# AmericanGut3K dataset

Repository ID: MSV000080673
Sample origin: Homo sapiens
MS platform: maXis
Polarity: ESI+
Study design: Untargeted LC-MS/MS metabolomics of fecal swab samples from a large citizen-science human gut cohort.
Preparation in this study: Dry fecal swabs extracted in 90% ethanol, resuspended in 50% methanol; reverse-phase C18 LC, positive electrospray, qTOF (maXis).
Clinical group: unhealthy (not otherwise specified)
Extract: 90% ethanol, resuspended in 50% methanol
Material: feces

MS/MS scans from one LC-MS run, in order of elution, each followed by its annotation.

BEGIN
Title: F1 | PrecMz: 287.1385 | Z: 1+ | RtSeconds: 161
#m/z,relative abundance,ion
269.128,100,C16H17N2O2+
287.137,64,C16H19N2O3+ (precursor)
225.137,17,C15H17N2+
241.133,13,C15H17N2O+
270.130,11,
226.141,5,
271.104,5,
END
C16H19N2O3+; most likely C16H18N2O3 as [M+H]+. No structure assigned. Confidence 0.99.
Ranked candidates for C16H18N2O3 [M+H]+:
  Pilosine, Cn1cncc1CC1COC(=O)C1C(O)c1ccccc1, p=0.06
  Epiisopiloturine, Cn1cnc(CC2COC(=O)C2C(O)c2ccccc2)c1, p=0.05
  none of these, p=0.89

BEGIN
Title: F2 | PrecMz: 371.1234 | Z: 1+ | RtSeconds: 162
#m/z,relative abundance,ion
371.124,100,C19H19N2O6+ (precursor)
353.113,84,C19H17N2O5+
335.102,71,C19H15N2O4+
336.105,10,
354.116,10,
291.113,9,C18H15N2O2+
307.107,9,C18H15N2O3+
276.090,3,
278.069,3,
251.046,3,
250.072,3,
279.076,3,
END
The ion is C19H19N2O6+. Confidence 0.95.

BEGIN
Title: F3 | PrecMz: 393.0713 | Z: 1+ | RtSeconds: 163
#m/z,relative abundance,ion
375.061,100,C20H11N2O6+
357.051,49,
329.055,29,
376.064,19,
273.064,19,C17H9N2O2+
393.070,16,C20H13N2O7+ (precursor)
330.059,10,
301.058,10,
274.072,9,
358.055,8,
245.071,8,C16H9N2O+
305.130,3,
285.068,3,
302.062,3,
END
C20H13N2O7+; most likely C20H12N2O7 as [M+H]+. No structure assigned. Confidence 0.95.

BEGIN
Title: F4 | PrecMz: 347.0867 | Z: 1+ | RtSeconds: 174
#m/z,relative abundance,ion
166.049,100,C8H8NO3+
148.039,44,C8H6NO2+
347.088,17,C16H15N2O7+ (precursor)
167.053,7,
120.043,7,
149.041,6,
329.076,3,
END
C16H15N2O7+; most likely C16H14N2O7 as [M+H]+. No structure assigned. Confidence 0.98.

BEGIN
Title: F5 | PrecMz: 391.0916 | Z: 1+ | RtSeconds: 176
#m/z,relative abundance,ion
391.092,100,C21H15N2O6+ (precursor)
373.081,78,C21H13N2O5+
355.071,75,C21H11N2O4+
327.076,21,C20H11N2O3+
356.074,15,
374.085,15,
311.081,11,C20H11N2O2+
271.086,9,C18H11N2O+
299.082,5,C19H11N2O2+
310.074,5,
196.038,4,
255.090,4,C18H11N2+
328.080,4,
243.092,3,
283.084,2,
END
C21H15N2O6+; most likely C21H14N2O6 as [M+H]+. No structure assigned. Confidence 0.96.

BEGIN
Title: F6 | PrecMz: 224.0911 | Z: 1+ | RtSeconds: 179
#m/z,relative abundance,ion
224.091,100,C11H14NO4+ (precursor)
136.039,46,C7H6NO2+
206.080,38,C11H12NO3+
207.086,5,
137.041,3,
108.044,3,C6H6NO+
110.059,2,C6H8NO+
180.099,2,
END
C11H14NO4+; most likely C11H13NO4 as [M+H]+. No structure assigned. Class: Benzene and substituted derivatives. Confidence 0.98.
Ranked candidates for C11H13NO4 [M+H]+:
  5-(butanoylamino)-2-hydroxybenzoic acid, CCCC(=O)Nc1ccc(O)c(C(=O)O)c1, p=0.47
  2-hydroxy-5-(2-methylpropanoylamino)benzoic acid, CC(C)C(=O)Nc1ccc(O)c(C(=O)O)c1, p=0.07
  none of these, p=0.46

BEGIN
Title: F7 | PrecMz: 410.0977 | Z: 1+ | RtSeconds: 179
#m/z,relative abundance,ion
410.098,100,C20H16N3O7+ (precursor)
392.088,61,C20H14N3O6+
374.075,46,C20H12N3O5+
375.081,10,
320.067,10,
393.091,9,
290.091,6,C17H12N3O2+
346.075,6,
394.091,4,
330.088,4,C19H12N3O3+
178.049,4,C9H8NO3+
301.083,4,C15H13N2O5+
249.084,4,
301.058,3,
262.092,3,
329.055,3,
292.070,3,C16H10N3O3+
220.089,3,
318.084,3,
331.068,3,
231.077,3,C12H11N2O3+
273.061,3,
END
C20H16N3O7+; most likely C20H15N3O7 as [M+H]+. No structure assigned. Confidence 0.94.

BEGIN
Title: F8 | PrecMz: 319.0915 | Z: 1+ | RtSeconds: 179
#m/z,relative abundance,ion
319.091,100,C15H15N2O6+ (precursor)
301.081,76,C15H13N2O5+
283.071,52,C15H11N2O4+
255.076,28,C14H11N2O3+
227.081,15,C13H11N2O2+
199.086,9,C12H11N2O+
302.083,9,
211.086,7,C13H11N2O+
284.073,6,
239.079,5,
273.087,5,C14H13N2O4+
171.090,4,C11H11N2+
184.072,4,
241.064,4,
256.080,3,
213.064,3,
133.083,3,
185.072,3,
228.085,3,
89.059,2,
212.071,2,
END
C15H15N2O6+; most likely C15H14N2O6 as [M+H]+. No structure assigned. Confidence 0.98.

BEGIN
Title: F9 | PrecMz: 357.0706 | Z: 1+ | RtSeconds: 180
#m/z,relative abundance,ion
339.061,100,C17H11N2O6+
321.050,71,C17H9N2O5+
357.071,48,C17H13N2O7+ (precursor)
279.040,19,
277.060,14,C16H9N2O3+
251.043,13,
322.050,12,
195.056,10,
340.061,10,
235.050,7,
223.049,7,C13H7N2O2+
207.054,6,C13H7N2O+
293.054,6,C16H9N2O4+
297.046,4,
224.057,4,
280.042,3,
148.037,3,
227.171,3,
341.065,3,
END
C17H13N2O7+; most likely C17H12N2O7 as [M+H]+. No structure assigned. Confidence 0.96.

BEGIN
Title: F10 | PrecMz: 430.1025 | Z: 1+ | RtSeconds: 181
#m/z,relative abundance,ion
412.093,100,C23H14N3O5+
430.103,99,C23H16N3O6+ (precursor)
394.082,94,C23H12N3O4+
366.088,32,C22H12N3O3+
395.086,29,
413.095,25,
350.091,14,C22H12N3O2+
367.091,8,
338.091,7,C21H12N3O2+
310.097,6,C20H12N3O+
349.087,6,
216.121,5,
322.097,5,C21H12N3O+
396.088,5,
273.125,4,
294.103,4,C20H12N3+
196.039,4,
384.101,4,
282.103,3,
281.093,3,
339.092,3,
414.097,3,
END
C23H16N3O6+; most likely C23H15N3O6 as [M+H]+. No structure assigned. Confidence 0.94.

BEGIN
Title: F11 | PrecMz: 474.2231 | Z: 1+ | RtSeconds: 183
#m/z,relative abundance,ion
317.113,100,C16H17N2O5+
299.103,49,C16H15N2O4+
474.223,19,C24H32N3O7+ (precursor)
318.117,17,
300.105,10,
281.092,9,C16H13N2O3+
211.086,3,
END
The ion is C24H32N3O7+. Confidence 0.96.

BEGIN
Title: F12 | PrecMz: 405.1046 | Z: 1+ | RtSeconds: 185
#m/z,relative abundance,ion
369.087,100,C22H13N2O4+
387.097,97,C22H15N2O5+
405.108,95,C22H17N2O6+ (precursor)
370.090,21,
388.101,19,
341.092,16,C21H13N2O3+
325.096,15,C21H13N2O2+
313.096,6,C20H13N2O2+
285.102,6,C19H13N2O+
268.099,5,
269.105,4,C19H13N2+
342.094,4,
326.101,4,
192.068,3,
297.102,3,
END
C22H17N2O6+; most likely C22H16N2O6 as [M+H]+. No structure assigned. Confidence 0.91.

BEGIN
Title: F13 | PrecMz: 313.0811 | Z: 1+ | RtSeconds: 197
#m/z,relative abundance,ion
313.082,100,C16H13N2O5+ (precursor)
295.070,92,C16H11N2O4+
253.060,48,C14H9N2O3+
225.065,26,C13H9N2O2+
197.070,19,C12H9N2O+
296.072,14,
209.070,10,C13H9N2O+
196.065,5,
251.081,4,C15H11N2O2+
254.066,3,
86.095,3,
210.076,3,
END
C16H13N2O5+; most likely C16H12N2O5 as [M+H]+. No structure assigned. Confidence 0.75.

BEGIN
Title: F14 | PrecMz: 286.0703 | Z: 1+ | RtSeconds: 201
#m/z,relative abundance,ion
268.060,100,C15H10NO4+
192.027,56,
240.065,48,C14H10NO3+
286.070,24,C15H12NO5+ (precursor)
252.076,24,
174.019,23,
212.070,22,C13H10NO2+
184.074,21,C12H10NO+
224.069,19,C14H10NO2+
146.022,18,
196.073,16,
269.060,16,
242.080,16,C14H12NO3+
241.069,15,
258.075,9,C14H12NO4+
148.037,8,
169.064,8,C12H9O+
157.064,7,C11H9O+
166.066,6,C12H8N+
156.075,5,
152.064,5,
193.025,5,
END
The ion is C15H12NO5+. Confidence 0.99.

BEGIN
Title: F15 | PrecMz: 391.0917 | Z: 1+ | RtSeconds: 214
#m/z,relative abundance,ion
391.091,100,C21H15N2O6+ (precursor)
373.081,56,C21H13N2O5+
253.061,24,C14H9N2O3+
297.050,20,C15H9N2O5+
121.026,17,
374.085,15,
195.057,12,
266.101,9,
279.038,8,
315.062,8,C15H11N2O6+
251.044,8,
197.071,7,C12H9N2O+
223.049,6,C13H7N2O2+
225.068,4,
373.032,4,
220.094,3,
180.101,3,
252.048,3,
221.055,2,
271.077,2,
192.101,2,
83.083,2,
END
C21H15N2O6+; most likely C21H14N2O6 as [M+H]+. No structure assigned. Confidence 0.94.

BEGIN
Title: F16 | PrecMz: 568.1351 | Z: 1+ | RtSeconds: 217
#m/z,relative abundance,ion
568.134,100,C28H19FN7O6+ (precursor)
514.104,66,
532.114,62,C28H15FN7O4+
317.111,57,
550.128,50,C28H17FN7O5+
299.103,30,
515.108,27,
533.117,26,
551.125,17,
476.089,15,
130.063,14,
89.061,12,
318.120,11,
133.085,7,
177.111,6,
222.052,6,
442.194,6,
281.097,5,
305.113,5,
486.107,5,
552.138,5,
300.104,4,
END
Precursor ion composition C28H19FN7O6+; no structure assigned.

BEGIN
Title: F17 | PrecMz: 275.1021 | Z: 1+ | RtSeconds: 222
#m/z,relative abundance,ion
275.102,100,C14H15N2O4+ (precursor)
257.091,74,C14H13N2O3+
229.097,17,C13H13N2O2+
258.094,12,
201.101,7,C12H13N2O+
122.059,4,C7H8NO+
186.084,2,
173.106,2,
201.065,2,
END
The ion is C14H15N2O4+. Class: Pyridines and derivatives. Confidence 1.00.

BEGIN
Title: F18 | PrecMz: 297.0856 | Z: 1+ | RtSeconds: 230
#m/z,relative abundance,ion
297.088,100,C16H13N2O4+ (precursor)
279.075,74,C16H11N2O3+
225.063,23,
251.081,22,C15H11N2O2+
280.077,19,
223.087,17,C14H11N2O+
195.091,12,C13H11N2+
131.057,10,
207.093,9,
176.059,7,
168.079,7,C12H10N+
235.082,7,
169.074,6,
261.066,6,C16H9N2O2+
206.084,5,
159.055,5,C9H7N2O+
205.073,4,
132.042,4,
295.219,4,
177.058,4,
189.022,3,
224.089,3,
END
C16H13N2O4+; most likely C16H12N2O4 as [M+H]+. No structure assigned. Confidence 0.91.

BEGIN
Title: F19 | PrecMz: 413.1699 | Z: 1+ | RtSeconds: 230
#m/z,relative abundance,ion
413.170,100,C22H25N2O6+ (precursor)
395.160,56,C22H23N2O5+
377.149,54,C22H21N2O4+
396.164,13,
378.152,10,
333.158,9,C21H21N2O2+
411.079,9,
265.063,6,
349.154,4,C21H21N2O3+
393.073,4,
237.064,3,C14H9N2O2+
192.067,3,
375.068,3,
262.072,3,
397.167,2,
END
C22H25N2O6+; most likely C22H24N2O6 as [M+H]+. No structure assigned. Confidence 0.96.

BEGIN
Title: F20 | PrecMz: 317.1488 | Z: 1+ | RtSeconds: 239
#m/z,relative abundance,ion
229.133,100,C14H17N2O+
289.152,54,C16H21N2O3+
257.127,51,C15H17N2O2+
317.150,30,C17H21N2O4+ (precursor)
299.138,26,C17H19N2O3+
271.142,20,C16H19N2O2+
152.067,14,
201.137,14,C13H17N2+
300.142,12,
230.138,11,
202.122,9,C13H16NO+
290.158,9,
243.144,8,
200.094,8,
213.100,8,
201.103,8,C12H13N2O+
184.109,7,
214.101,6,
185.085,6,
258.133,6,
272.151,6,
160.098,5,
END
C17H21N2O4+; most likely C17H20N2O4 as [M+H]+. No structure assigned. Confidence 0.92.

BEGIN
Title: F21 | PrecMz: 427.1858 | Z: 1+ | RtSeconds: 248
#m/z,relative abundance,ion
427.185,100,
409.175,61,C23H25N2O5+
391.165,43,C23H23N2O4+
410.180,12,
392.169,10,
347.176,7,C22H23N2O2+
265.063,4,
363.170,4,C22H23N2O3+
262.073,3,
348.177,2,
234.076,2,
181.074,2,
192.067,2,
END
C23H27N2O6+; most likely C23H26N2O6 as [M+H]+. No structure assigned. Confidence 0.92.

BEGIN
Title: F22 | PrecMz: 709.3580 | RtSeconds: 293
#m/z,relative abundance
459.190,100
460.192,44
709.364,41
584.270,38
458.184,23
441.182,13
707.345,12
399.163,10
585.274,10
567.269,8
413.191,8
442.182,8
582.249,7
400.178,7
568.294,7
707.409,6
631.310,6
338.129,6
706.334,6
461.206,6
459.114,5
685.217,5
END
Unassigned.

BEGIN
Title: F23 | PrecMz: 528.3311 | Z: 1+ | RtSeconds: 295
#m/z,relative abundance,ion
492.310,100,C31H42NO4+
493.312,36,
510.319,24,C31H44NO5+
528.338,13,
494.316,10,
161.129,10,
201.164,9,C15H21+
339.272,9,
236.093,9,C12H14NO4+
525.230,8,
511.333,8,
177.128,8,C12H17O+
133.100,7,C10H13+
175.147,6,
340.269,6,
341.279,5,
213.159,5,
121.102,5,C9H13+
136.036,5,
191.144,5,C13H19O+
126.089,4,
344.187,4,C20H26NO4+
END
C31H46NO6+; most likely C31H45NO6 as [M+H]+. No structure assigned. Class: Steroids and steroid derivatives. Confidence 0.94.
Ranked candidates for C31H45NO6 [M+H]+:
  CC(CCC(=O)Nc1ccc(O)c(C(=O)O)c1)C1CCC2C3CCC4CC(O)CCC4(C)C3CC(O)C12C (in silico), p=0.12
  CC(CCC(=O)Nc1ccc(O)c(C(=O)O)c1)C1CCC2C3C(O)CC4CC(O)CCC4(C)C3CCC12C, p=0.07
  none of these, p=0.81

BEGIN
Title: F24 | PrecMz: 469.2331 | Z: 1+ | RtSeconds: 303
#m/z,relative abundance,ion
469.233,100,
451.222,55,C26H31N2O5+
433.212,48,C26H29N2O4+
452.226,17,
434.214,15,
265.063,6,
405.220,4,
389.223,4,C25H29N2O2+
453.226,2,
435.220,2,
END
C26H33N2O6+; most likely C26H32N2O6 as [M+H]+. No structure assigned. Class: Diazanaphthalenes. Confidence 0.98.

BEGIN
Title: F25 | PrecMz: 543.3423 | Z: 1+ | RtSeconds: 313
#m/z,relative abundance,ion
526.315,100,C31H44NO6+
309.258,37,C23H33+
527.318,29,
355.262,24,C24H35O2+
310.261,10,
337.252,10,C24H33O+
145.100,9,C11H13+
373.272,9,C24H37O3+
356.266,8,
199.148,7,C15H19+
528.324,6,
201.164,5,C15H21+
227.178,4,C17H23+
149.132,4,C11H17+
185.132,4,C14H17+
374.277,3,
245.152,3,
215.178,3,
147.116,3,
END
C31H47N2O6+; most likely C31H43NO6 as [M+NH4]+. No structure assigned. Confidence 0.97.
Ranked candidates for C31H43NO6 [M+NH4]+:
  Cc1ccc(OC(=O)CCC(C)C2CCC3C4CCC5CC(O)CCC5(C)C4CC(=O)C23C)c([N+](=O)[O-])c1 (in silico), p=0.13
  none of these, p=0.87
